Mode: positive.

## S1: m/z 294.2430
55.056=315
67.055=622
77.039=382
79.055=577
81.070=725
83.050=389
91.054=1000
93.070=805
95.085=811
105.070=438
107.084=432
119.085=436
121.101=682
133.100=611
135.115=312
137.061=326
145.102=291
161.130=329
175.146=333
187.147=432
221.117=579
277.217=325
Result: Composition C18H32NO2+; not identified further. Confidence 1.00. It comes off at 6.3 min.
Assigned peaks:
277.217 C18H29O2+ loss of NH3
145.102 C11H13+
137.061 C8H9O2+
121.101 C9H13+
119.085 C9H11+
107.084 C8H11+
105.070 C8H9+
95.085 C7H11+
93.070 C7H9+
91.054 C7H7+
83.050 C5H7O+
81.070 C6H9+
79.055 C6H7+
77.039 C6H5+
67.055 C5H7+

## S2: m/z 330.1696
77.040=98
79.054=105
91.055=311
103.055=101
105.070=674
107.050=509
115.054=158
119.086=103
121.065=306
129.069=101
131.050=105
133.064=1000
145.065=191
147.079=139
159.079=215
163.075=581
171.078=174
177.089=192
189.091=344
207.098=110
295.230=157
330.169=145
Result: Tentative: 2,2`-{Methylenebis[(4,1-phenylene)oxymethylene]}bis(oxirane) (C19H20O4, [M+NH4]+), c1cc(OCC2CO2)ccc1Cc1ccc(OCC2CO2)cc1, or a close isomer. It comes off at 6.1 min.
Assigned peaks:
330.169 C19H24NO4+ (precursor)
189.091 C12H13O2+
163.075 C10H11O2+
159.079 C11H11O+
145.065 C10H9O+
133.064 C9H9O+
129.069 C10H9+
121.065 C8H9O+
119.086 C9H11+
115.054 C9H7+
107.050 C7H7O+
103.055 C8H7+
91.055 C7H7+
79.054 C6H7+
77.040 C6H5+

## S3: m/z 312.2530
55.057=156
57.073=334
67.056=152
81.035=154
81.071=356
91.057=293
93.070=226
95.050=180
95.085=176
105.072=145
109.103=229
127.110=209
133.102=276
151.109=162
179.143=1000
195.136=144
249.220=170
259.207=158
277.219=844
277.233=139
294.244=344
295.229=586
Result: Composition C18H34NO3+; not identified further. Confidence 1.00. It comes off at 5.9 min.
Assigned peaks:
295.229 C18H31O3+ loss of NH3
294.244 C18H32NO2+ loss of H2O
277.219 C18H29O2+ loss of H2O + NH3
259.207 C18H27O+ loss of 2 H2O + NH3
249.220 C17H29O+ loss of CH5NO2
195.136 C12H19O2+
179.143 C12H19O+
133.102 C10H13+
127.110 C8H15O+
109.103 C8H13+
95.085 C7H11+
95.050 C6H7O+
93.070 C7H9+
81.071 C6H9+
67.056 C5H7+

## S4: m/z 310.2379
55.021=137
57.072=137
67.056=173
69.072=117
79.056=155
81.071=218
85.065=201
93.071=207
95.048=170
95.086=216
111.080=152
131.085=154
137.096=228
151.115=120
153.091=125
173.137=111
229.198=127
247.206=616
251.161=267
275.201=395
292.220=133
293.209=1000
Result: Composition C18H32NO3+; not identified further. Confidence 0.99. It comes off at 5.9 min.
Assigned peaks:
293.209 C18H29O3+ loss of NH3
275.201 C18H27O2+ loss of H2O + NH3
247.206 C17H27O+ loss of CH5NO2
229.198 C17H25+ loss of CH7NO3
153.091 C9H13O2+
137.096 C9H13O+
131.085 C10H11+
111.080 C7H11O+
95.086 C7H11+
95.048 C6H7O+
93.071 C7H9+
85.065 C5H9O+
81.071 C6H9+

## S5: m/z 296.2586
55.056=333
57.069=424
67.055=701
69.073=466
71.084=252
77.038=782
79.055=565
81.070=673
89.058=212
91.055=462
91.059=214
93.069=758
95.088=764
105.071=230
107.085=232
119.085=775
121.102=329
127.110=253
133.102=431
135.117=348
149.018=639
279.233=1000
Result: Composition C18H34NO2+; not identified further. Confidence 1.00. It comes off at 6.2 min.
Assigned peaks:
279.233 C18H31O2+ loss of NH3
135.117 C10H15+
133.102 C10H13+
121.102 C9H13+
119.085 C9H11+
107.085 C8H11+
105.071 C8H9+
93.069 C7H9+
91.055 C7H7+
81.070 C6H9+
79.055 C6H7+
77.038 C6H5+
71.084 C5H11+
67.055 C5H7+
57.069 C4H9+

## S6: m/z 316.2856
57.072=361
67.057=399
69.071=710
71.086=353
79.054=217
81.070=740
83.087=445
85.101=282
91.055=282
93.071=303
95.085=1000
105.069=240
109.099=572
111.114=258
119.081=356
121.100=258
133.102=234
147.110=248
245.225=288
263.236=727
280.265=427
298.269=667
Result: Composition C18H38NO3+; not identified further. Confidence 1.00. It comes off at 6.4 min.
Assigned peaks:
280.265 C18H34NO+ loss of 2 H2O
263.236 C18H31O+ loss of 2 H2O + NH3
245.225 C18H29+ loss of H9NO3
133.102 C10H13+
105.069 C8H9+
95.085 C7H11+
93.071 C7H9+
91.055 C7H7+
85.101 C6H13+
83.087 C6H11+
81.070 C6H9+
79.054 C6H7+
71.086 C5H11+
69.071 C5H9+

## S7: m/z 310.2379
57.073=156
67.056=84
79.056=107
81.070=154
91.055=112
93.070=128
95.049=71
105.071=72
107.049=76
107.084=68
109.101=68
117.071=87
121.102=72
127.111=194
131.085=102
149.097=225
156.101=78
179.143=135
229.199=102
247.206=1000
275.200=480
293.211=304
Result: Composition C18H32NO3+; not identified further. Confidence 1.00. It comes off at 6.3 min.
Assigned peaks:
293.211 C18H29O3+ loss of NH3
275.200 C18H27O2+ loss of H2O + NH3
247.206 C17H27O+ loss of CH5NO2
179.143 C12H19O+
156.101 C8H14NO2+
149.097 C10H13O+
131.085 C10H11+
127.111 C8H15O+
121.102 C9H13+
117.071 C9H9+
109.101 C8H13+
107.084 C8H11+
107.049 C7H7O+
105.071 C8H9+
95.049 C6H7O+
93.070 C7H9+
91.055 C7H7+
81.070 C6H9+

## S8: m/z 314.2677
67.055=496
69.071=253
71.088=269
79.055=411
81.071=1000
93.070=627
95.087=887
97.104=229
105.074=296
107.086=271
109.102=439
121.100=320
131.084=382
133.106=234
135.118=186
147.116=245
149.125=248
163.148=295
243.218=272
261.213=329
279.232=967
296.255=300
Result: Composition C18H36NO3+; not identified further. Confidence 1.00. It comes off at 5.9 min.
Assigned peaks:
279.232 C18H31O2+ loss of H2O + NH3
163.148 C12H19+
147.116 C11H15+
135.118 C10H15+
121.100 C9H13+
109.102 C8H13+
107.086 C8H11+
95.087 C7H11+
93.070 C7H9+
81.071 C6H9+
79.055 C6H7+
69.071 C5H9+
67.055 C5H7+

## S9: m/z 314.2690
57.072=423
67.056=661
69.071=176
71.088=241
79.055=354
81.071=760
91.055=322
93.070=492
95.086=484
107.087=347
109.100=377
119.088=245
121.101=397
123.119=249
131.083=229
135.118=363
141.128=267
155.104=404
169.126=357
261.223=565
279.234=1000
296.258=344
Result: Composition C18H36NO3+; not identified further. Confidence 1.00. It comes off at 6.2 min.
Assigned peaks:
296.258 C18H34NO2+ loss of H2O
279.234 C18H31O2+ loss of H2O + NH3
261.223 C18H29O+ loss of 2 H2O + NH3
141.128 C9H17O+
135.118 C10H15+
121.101 C9H13+
109.100 C8H13+
95.086 C7H11+
93.070 C7H9+
91.055 C7H7+
81.071 C6H9+
79.055 C6H7+
69.071 C5H9+

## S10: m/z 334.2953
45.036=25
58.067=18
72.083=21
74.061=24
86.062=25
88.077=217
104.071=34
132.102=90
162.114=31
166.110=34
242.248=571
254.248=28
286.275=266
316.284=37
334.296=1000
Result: Likely formula C18H39NO4 ([M+H]+, ion C18H40NO4+). Likely class: Organonitrogen compounds. Confidence 0.93. It comes off at 5.9 min.
Assigned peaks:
334.296 C18H40NO4+ (precursor)
316.284 C18H38NO3+ loss of H2O
286.275 C17H36NO2+ loss of CH4O2
254.248 C16H32NO+ loss of C2H8O3
242.248 C15H32NO+ loss of C3H8O3
162.114 C7H16NO3+
132.102 C6H14NO2+
104.071 C4H10NO2+
88.077 C4H10NO+
74.061 C3H8NO+
Chance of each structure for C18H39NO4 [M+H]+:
CCCCCCCCCCCC[N+]([O-])(CCO)CCOCCO (in silico) (12%)
3-[2,3-dihydroxypropyl(dodecyl)amino]propane-1,2-diol, CCCCCCCCCCCCN(CC(O)CO)CC(O)CO (11%)
something else (77%)

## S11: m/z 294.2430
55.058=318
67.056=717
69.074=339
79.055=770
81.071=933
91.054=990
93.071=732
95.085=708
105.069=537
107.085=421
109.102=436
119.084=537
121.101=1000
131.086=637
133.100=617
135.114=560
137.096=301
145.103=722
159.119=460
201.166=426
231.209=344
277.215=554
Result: Composition C18H32NO2+; not identified further. Confidence 0.97. It comes off at 6.3 min.
Assigned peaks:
277.215 C18H29O2+ loss of NH3
201.166 C15H21+ loss of C3H11NO2
159.119 C12H15+
145.103 C11H13+
137.096 C9H13O+
133.100 C10H13+
131.086 C10H11+
121.101 C9H13+
119.084 C9H11+
109.102 C8H13+
107.085 C8H11+
105.069 C8H9+
95.085 C7H11+
93.071 C7H9+
91.054 C7H7+
81.071 C6H9+
79.055 C6H7+
67.056 C5H7+

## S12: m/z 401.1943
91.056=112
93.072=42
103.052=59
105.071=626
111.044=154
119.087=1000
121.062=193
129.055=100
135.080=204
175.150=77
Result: Composition C23H29O6+; not identified further. Confidence 0.94. It comes off at 5.7 min.
Assigned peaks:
135.080 C9H11O+
129.055 C6H9O3+
119.087 C9H11+
111.044 C6H7O2+
105.071 C8H9+

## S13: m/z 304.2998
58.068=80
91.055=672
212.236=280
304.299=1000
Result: [M]+ of C21H38N: Benzododecinium, CCCCCCCCCCCC[N+](C)(C)Cc1ccccc1, or an isomer much like it. Likely class: Benzene and substituted derivatives. Confidence 0.96. It comes off at 6.3 min.
Assigned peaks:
304.299 C21H38N+ (precursor)
212.236 C14H30N+ loss of C7H8
91.055 C7H7+
Chance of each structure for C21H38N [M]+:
Benzododecinium, CCCCCCCCCCCC[N+](C)(C)Cc1ccccc1 (48%)
something else (52%)

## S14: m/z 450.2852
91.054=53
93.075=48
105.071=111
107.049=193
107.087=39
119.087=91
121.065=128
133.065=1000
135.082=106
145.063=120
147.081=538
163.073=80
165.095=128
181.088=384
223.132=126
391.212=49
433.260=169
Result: Likely formula C25H36O6 ([M+NH4]+, ion C25H40NO6+). Likely class: Benzene and substituted derivatives. Confidence 0.99. It comes off at 6.3 min.
Assigned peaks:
433.260 C25H37O6+ loss of NH3
391.212 C22H31O6+ loss of C3H9N
223.132 C13H19O3+
181.088 C10H13O3+
147.081 C10H11O+
135.082 C9H11O+
133.065 C9H9O+
121.065 C8H9O+
119.087 C9H11+
107.049 C7H7O+
105.071 C8H9+
91.054 C7H7+

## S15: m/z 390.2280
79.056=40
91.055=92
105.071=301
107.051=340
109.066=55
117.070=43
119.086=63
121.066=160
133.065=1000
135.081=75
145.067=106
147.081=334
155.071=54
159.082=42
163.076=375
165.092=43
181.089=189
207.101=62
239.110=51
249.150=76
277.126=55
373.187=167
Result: Composition C22H32NO5+; not identified further. Confidence 0.99. It comes off at 6.2 min.
Assigned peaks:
249.150 C15H21O3+
207.101 C12H15O3+
165.092 C10H13O2+
163.076 C10H11O2+
159.082 C11H11O+
155.071 C8H11O3+
147.081 C10H11O+
135.081 C9H11O+
133.065 C9H9O+
121.066 C8H9O+
119.086 C9H11+
117.070 C9H9+
109.066 C7H9O+
107.051 C7H7O+
105.071 C8H9+
91.055 C7H7+
79.056 C6H7+

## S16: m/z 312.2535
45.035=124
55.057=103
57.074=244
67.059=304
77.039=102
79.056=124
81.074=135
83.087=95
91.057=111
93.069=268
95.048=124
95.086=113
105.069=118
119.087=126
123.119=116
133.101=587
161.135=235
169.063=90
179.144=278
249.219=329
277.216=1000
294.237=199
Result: Composition C18H34NO3+; not identified further. Confidence 0.97. It comes off at 6.2 min.
Assigned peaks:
277.216 C18H29O2+ loss of H2O + NH3
249.219 C17H29O+ loss of CH5NO2
179.144 C12H19O+
133.101 C10H13+
119.087 C9H11+
105.069 C8H9+
95.086 C7H11+
95.048 C6H7O+
93.069 C7H9+
83.087 C6H11+
77.039 C6H5+

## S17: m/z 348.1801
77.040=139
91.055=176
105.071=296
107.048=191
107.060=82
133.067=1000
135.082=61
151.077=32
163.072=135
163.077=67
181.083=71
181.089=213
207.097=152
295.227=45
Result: Composition C19H26NO5+; not identified further. Confidence 1.00. It comes off at 6.2 min.
Assigned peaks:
133.067 C9H9O+
105.071 C8H9+
91.055 C7H7+
77.040 C6H5+

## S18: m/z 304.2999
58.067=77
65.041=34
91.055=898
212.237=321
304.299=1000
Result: [M]+ of C21H38N: Benzododecinium, CCCCCCCCCCCC[N+](C)(C)Cc1ccccc1, or an isomer much like it. Likely class: Benzene and substituted derivatives. Confidence 0.96. It comes off at 6.3 min.
Assigned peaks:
304.299 C21H38N+ (precursor)
212.237 C14H30N+ loss of C7H8
91.055 C7H7+
Chance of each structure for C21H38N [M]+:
Benzododecinium, CCCCCCCCCCCC[N+](C)(C)Cc1ccccc1 (48%)
something else (52%)

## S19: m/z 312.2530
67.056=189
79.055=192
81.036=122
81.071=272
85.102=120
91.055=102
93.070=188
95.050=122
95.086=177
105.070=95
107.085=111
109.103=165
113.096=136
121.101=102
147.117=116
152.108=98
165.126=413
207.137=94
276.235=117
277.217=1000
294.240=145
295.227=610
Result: Likely formula C18H30O3 ([M+NH4]+, ion C18H34NO3+). Confidence 0.73. It comes off at 5.7 min.
Assigned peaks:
295.227 C18H31O3+ loss of NH3
277.217 C18H29O2+ loss of H2O + NH3
276.235 C18H30NO+ loss of 2 H2O
165.126 C11H17O+
152.108 C9H14NO+
147.117 C11H15+
121.101 C9H13+
113.096 C7H13O+
109.103 C8H13+
107.085 C8H11+
105.070 C8H9+
95.086 C7H11+
95.050 C6H7O+
93.070 C7H9+
91.055 C7H7+
85.102 C6H13+
81.071 C6H9+
79.055 C6H7+
Chance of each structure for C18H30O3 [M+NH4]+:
8-(5-hexylfuran-2-yl)octanoic acid, CCCCCCc1ccc(CCCCCCCC(=O)O)o1 (42%)
5-pentyl-2-furannonanoic acid, CCCCCc1ccc(CCCCCCCCC(=O)O)o1 (4%)
something else (54%)

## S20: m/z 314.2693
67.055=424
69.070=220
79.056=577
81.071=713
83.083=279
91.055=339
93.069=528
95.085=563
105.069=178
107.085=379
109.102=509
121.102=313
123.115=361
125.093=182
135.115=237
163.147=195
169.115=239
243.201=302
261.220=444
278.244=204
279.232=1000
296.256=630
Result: Composition C18H36NO3+; not identified further. Confidence 1.00. It comes off at 6.3 min.
Assigned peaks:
296.256 C18H34NO2+ loss of H2O
279.232 C18H31O2+ loss of H2O + NH3
261.220 C18H29O+ loss of 2 H2O + NH3
163.147 C12H19+
135.115 C10H15+
121.102 C9H13+
109.102 C8H13+
107.085 C8H11+
105.069 C8H9+
95.085 C7H11+
93.069 C7H9+
91.055 C7H7+
81.071 C6H9+
79.056 C6H7+
69.070 C5H9+
67.055 C5H7+

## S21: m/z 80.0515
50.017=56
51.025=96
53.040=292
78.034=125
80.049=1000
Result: Composition C5H6N+; not identified further. Likely class: Pyridines and derivatives. Confidence 0.91. It comes off at 6.2 min.
Assigned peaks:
80.049 C5H6N+ (precursor)
53.040 C4H5+ loss of HCN

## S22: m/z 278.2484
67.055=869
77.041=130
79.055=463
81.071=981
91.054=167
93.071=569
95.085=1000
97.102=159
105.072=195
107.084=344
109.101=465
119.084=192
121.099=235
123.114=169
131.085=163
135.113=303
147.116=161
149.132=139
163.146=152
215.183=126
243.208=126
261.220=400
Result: Composition C18H32NO+; not identified further. Confidence 0.98. It comes off at 6.3 min.
Assigned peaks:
261.220 C18H29O+ loss of NH3
149.132 C11H17+
147.116 C11H15+
131.085 C10H11+
109.101 C8H13+
105.072 C8H9+
97.102 C7H13+
95.085 C7H11+
93.071 C7H9+
91.054 C7H7+
81.071 C6H9+
79.055 C6H7+
67.055 C5H7+

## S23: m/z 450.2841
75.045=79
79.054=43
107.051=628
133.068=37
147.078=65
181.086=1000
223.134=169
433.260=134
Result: Likely formula C25H36O6 ([M+NH4]+, ion C25H40NO6+). Likely class: Benzene and substituted derivatives. Confidence 0.97. It comes off at 6.2 min.
Assigned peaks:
433.260 C25H37O6+ loss of NH3
223.134 C13H19O3+
181.086 C10H13O3+
107.051 C7H7O+
79.054 C6H7+
75.045 C3H7O2+
Chance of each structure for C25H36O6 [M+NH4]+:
CC(C)OCC(O)COc1ccc(Cc2ccc(OCC(O)COC(C)C)cc2)cc1 (in silico) (20%)
something else (80%)

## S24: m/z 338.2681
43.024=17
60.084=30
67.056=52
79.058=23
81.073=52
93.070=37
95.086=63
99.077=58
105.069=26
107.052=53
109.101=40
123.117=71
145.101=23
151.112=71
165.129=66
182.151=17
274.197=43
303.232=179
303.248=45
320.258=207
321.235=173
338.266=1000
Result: Composition C20H36NO3+; not identified further. Confidence 1.00. It comes off at 6.2 min.
Assigned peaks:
338.266 C20H36NO3+ (precursor)
320.258 C20H34NO2+ loss of H2O
303.232 C20H31O2+ loss of H2O + NH3
165.129 C11H17O+
151.112 C10H15O+
145.101 C11H13+
123.117 C9H15+
109.101 C8H13+
105.069 C8H9+
95.086 C7H11+
93.070 C7H9+

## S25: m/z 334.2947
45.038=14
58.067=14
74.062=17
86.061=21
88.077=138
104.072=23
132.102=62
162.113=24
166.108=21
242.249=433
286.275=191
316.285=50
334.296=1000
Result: Likely formula C18H39NO4 ([M+H]+, ion C18H40NO4+). Likely class: Organonitrogen compounds. Confidence 0.93. It comes off at 5.8 min.
Assigned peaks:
334.296 C18H40NO4+ (precursor)
316.285 C18H38NO3+ loss of H2O
286.275 C17H36NO2+ loss of CH4O2
242.249 C15H32NO+ loss of C3H8O3
166.108 C6H16NO4+
162.113 C7H16NO3+
132.102 C6H14NO2+
104.072 C4H10NO2+
88.077 C4H10NO+
86.061 C4H8NO+
Chance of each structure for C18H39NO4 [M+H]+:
CCCCCCCCCCCC[N+]([O-])(CCO)CCOCCO (in silico) (12%)
3-[2,3-dihydroxypropyl(dodecyl)amino]propane-1,2-diol, CCCCCCCCCCCCN(CC(O)CO)CC(O)CO (11%)
something else (77%)

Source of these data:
Source given for the study: unidentified soil organisms
Instrument: TripleTOF 5600
Method: positive mode, TripleTOF 5600
Material: soil
Data set: Nitrogen deposition soil samples
Tags: untargeted soil metabolomics
Repository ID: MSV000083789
